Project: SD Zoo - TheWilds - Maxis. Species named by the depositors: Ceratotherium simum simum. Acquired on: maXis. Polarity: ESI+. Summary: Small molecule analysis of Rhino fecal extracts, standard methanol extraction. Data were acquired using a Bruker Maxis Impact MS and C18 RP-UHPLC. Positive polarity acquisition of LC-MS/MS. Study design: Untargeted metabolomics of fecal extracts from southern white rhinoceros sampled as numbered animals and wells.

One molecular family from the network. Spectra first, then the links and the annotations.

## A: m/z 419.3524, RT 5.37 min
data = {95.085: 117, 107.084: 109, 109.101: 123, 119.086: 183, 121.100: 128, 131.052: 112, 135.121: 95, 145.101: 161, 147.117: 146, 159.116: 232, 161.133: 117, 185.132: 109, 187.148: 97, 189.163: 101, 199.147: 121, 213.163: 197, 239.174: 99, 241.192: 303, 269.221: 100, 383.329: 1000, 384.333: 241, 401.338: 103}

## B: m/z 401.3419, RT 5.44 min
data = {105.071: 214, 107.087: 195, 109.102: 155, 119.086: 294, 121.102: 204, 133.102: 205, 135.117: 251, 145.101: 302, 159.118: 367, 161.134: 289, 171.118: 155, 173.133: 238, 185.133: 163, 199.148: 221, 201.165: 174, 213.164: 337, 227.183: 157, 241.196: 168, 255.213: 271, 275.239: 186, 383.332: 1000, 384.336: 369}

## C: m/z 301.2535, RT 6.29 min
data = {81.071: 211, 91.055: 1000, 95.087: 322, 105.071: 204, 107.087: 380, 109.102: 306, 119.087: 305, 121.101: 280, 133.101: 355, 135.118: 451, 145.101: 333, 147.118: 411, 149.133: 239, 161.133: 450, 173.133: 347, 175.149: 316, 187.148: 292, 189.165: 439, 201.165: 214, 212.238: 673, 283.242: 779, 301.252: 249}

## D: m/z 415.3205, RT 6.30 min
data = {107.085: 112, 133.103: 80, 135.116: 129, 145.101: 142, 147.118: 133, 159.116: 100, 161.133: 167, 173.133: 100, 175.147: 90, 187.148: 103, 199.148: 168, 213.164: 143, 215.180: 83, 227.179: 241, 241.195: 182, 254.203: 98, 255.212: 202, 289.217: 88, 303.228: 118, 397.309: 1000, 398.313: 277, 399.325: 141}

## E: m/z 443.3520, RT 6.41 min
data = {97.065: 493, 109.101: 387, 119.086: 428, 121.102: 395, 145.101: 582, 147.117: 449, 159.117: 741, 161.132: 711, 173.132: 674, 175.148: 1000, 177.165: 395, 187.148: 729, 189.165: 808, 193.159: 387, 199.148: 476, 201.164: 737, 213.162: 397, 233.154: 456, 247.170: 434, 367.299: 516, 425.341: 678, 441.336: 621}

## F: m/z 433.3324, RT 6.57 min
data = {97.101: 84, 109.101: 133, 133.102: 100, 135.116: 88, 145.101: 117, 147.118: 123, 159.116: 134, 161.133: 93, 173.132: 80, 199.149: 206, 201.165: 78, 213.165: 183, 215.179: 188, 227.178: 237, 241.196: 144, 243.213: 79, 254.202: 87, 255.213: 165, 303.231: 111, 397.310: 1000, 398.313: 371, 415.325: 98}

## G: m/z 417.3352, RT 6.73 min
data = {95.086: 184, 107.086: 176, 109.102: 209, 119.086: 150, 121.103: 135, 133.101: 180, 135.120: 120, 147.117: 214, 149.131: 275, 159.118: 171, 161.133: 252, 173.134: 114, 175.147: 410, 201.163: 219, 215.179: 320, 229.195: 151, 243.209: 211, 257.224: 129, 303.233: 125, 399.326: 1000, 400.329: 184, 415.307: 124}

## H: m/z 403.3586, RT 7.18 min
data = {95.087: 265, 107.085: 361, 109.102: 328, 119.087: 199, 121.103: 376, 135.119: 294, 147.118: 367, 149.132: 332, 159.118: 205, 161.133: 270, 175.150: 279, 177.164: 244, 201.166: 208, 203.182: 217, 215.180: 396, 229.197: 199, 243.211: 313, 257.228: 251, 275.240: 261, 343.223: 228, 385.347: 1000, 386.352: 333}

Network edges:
F = D +H2O (18.012)
F = A +O -H2 (13.980)
D = B +O -H2 (13.979)
G = D +H2 (2.015)
H = B +H2 (2.017)
B = C +C6H12O (100.088)
E = C +C8H14O2 (142.099)

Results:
F: [M+H-H2O]+, C27H46O5, CC(CCCC(C)C1CCC2C3C(O)CC4CC(O)CCC4(C)C3CC(O)C12C)C(=O)O, trihydroxycholestanoic acid [level 2]. (Lipids and lipid-like molecules > Steroids and steroid derivatives)
D: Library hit: trihydroxycholestanoic acid; C27H46O5; [M+H-2H2O]+; CC(CCCC(C)C1CCC2C3C(O)CC4CC(O)CCC4(C)C3CC(O)C12C)C(=O)O. Belongs to Lipids and lipid-like molecules / Steroids and steroid derivatives.
A: Ion formula C27H47O3+; adduct and structure open. Class: Steroids and steroid derivatives.
B: Ion formula C27H45O2+; adduct and structure open. Class: Steroids and steroid derivatives.
G: Ion formula C27H45O3+; adduct and structure open. Class: Steroids and steroid derivatives.
H: Ion formula C27H47O2+; adduct and structure open. Class: Steroids and steroid derivatives.
C: Ion formula C21H33O+; adduct and structure open.
E: Best ion formula, uncertain: C29H47O3+.
